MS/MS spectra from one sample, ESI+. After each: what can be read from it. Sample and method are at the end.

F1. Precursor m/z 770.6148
79.0547 | 3 / 81.0701 | 3 / 91.0546 | 3 / 93.0699 | 3 / 94.0652 | 5 "C6H8N+" / 95.0859 | 3 / 107.0856 | 4 / 121.1009 | 5 "C9H13+" / 135.1171 | 3 / 245.2264 | 4 / 250.2534 | 7 "C17H32N+" / 262.2529 | 100 "C18H32N+" / 280.2634 | 7 "C18H34NO+" / 560.5413 | 4 / 572.5413 | 19 "C38H70NO2+" / 574.5541 | 3 / 590.5526 | 10 "C38H72NO3+"
Assignment: Lipid HexCer 38:2;O3 (C44H83NO9, [M+H]+); chains and positions are not fixed. Elutes at 447 s.

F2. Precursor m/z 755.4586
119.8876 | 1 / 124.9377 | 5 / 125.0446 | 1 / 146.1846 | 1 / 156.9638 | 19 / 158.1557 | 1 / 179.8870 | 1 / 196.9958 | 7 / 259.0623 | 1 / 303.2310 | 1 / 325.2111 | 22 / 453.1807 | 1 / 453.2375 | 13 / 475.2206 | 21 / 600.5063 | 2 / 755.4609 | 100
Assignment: No annotation. Elutes at 443 s.

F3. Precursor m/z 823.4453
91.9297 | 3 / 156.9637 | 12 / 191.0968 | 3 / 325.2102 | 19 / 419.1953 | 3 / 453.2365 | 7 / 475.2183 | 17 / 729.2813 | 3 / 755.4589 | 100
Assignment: Not annotated. Elutes at 457 s.

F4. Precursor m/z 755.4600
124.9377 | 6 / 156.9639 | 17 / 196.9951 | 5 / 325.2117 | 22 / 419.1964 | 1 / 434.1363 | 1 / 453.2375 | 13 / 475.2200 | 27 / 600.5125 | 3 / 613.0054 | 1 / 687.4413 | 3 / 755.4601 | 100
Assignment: No annotation. Elutes at 459 s.

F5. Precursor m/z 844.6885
81.0702 | 8 "C6H9+" / 95.0857 | 7 "C7H11+" / 108.0445 | 6 "C6H6NO+" / 119.0856 | 6 "C9H11+" / 197.0801 | 8 "C10H13O4+" / 262.2533 | 33 "C18H32N+" / 280.2643 | 41 "C18H34NO+" / 298.2725 | 9 "C18H36NO2+" / 343.8705 | 6 / 646.6111 | 7 "C42H80NO3+" / 664.6259 | 100 "C42H82NO4+" / 682.6304 | 10 "C46H82O3+•" / 726.1722 | 6
Assignment: Likely formula C48H93NO10 ([M+H]+, ion C48H94NO10+). Elutes at 438 s.

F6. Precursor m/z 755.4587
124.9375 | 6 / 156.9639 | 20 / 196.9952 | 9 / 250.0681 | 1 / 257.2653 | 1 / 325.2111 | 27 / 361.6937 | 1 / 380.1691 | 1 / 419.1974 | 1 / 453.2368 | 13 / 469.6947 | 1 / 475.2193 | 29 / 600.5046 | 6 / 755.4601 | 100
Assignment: No confident match or formula. Elutes at 437 s.

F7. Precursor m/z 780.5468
81.0700 | 8 "C6H9+" / 86.0965 | 44 "C5H12N+" / 95.0855 | 7 "C7H11+" / 109.1017 | 5 "C8H13+" / 146.9818 | 100 "C2H5NaO4P+" / 243.1883 | 6 / 283.7568 | 6 / 358.4204 | 6 / 571.4739 | 6 "C37H63O4+" / 575.5021 | 8 / 597.4858 | 52 / 721.4789 | 34 "C39H71NaO8P+ loss of C3H9N" / 780.5584 | 52 "C42H80NNaO8P+ precursor"
Assignment: Likely formula C42H80NO8P ([M+Na]+, ion C42H80NNaO8P+). Elutes at 436 s.

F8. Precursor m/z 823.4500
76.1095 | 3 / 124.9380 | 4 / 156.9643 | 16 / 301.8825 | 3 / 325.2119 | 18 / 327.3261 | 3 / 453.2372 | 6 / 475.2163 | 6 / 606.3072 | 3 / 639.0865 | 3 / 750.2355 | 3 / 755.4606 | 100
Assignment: Not annotated. Elutes at 447 s.

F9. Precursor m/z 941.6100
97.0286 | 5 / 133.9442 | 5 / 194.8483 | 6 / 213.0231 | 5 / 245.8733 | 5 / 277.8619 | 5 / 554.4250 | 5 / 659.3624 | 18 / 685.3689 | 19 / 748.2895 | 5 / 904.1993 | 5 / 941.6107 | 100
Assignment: Unknown. Elutes at 435 s.

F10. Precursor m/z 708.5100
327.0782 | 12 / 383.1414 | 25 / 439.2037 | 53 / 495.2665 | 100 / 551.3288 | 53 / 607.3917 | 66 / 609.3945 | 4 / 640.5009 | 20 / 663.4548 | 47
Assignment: Unassigned. Elutes at 455 s.

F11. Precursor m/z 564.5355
81.0701 | 14 "C6H9+" / 83.0858 | 6 "C6H11+" / 95.0856 | 16 "C7H11+" / 97.1014 | 5 "C7H13+" / 109.1013 | 7 "C8H13+" / 123.1168 | 4 / 254.2840 | 4 / 266.2843 | 30 "C18H36N+" / 284.2947 | 49 "C18H38NO+" / 302.3048 | 8 "C18H40NO2+" / 528.5139 | 7 "C36H66NO+ loss of 2 H2O" / 546.5251 | 100 "C36H68NO2+ loss of H2O" / 564.5388 | 4 "C36H70NO3+ precursor"
Assignment: Ion formula C36H70NO3+; adduct and structure open. Likely class: Sphingolipids. Elutes at 441 s.

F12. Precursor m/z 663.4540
327.0778 | 23 / 383.1409 | 38 "C22H24O4P+" / 439.2035 | 57 "C26H32O4P+" / 495.2660 | 100 "C30H40O4P+" / 551.3286 | 56 "C34H48O4P+" / 607.3915 | 33 "C38H56O4P+ loss of C4H8" / 663.4541 | 7 "C42H64O4P+ precursor"
Assignment: Tris(2,4-di-tert-butylphenyl)phosphate, C42H63O4P, [M+H]+, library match (level 2). SMILES CC(C)(C)c1ccc(OP(=O)(Oc2ccc(C(C)(C)C)cc2C(C)(C)C)Oc2ccc(C(C)(C)C)cc2C(C)(C)C)c(C(C)(C)C)c1. Elutes at 459 s.

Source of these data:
Species: Zea mays
Acquired on: Q-Exactive
Preparation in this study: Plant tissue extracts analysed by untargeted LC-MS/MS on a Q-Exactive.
Run details: time: time point T4; material: seed; treatment: uninoculated control
Data set: Corn Time Laps II
Keywords: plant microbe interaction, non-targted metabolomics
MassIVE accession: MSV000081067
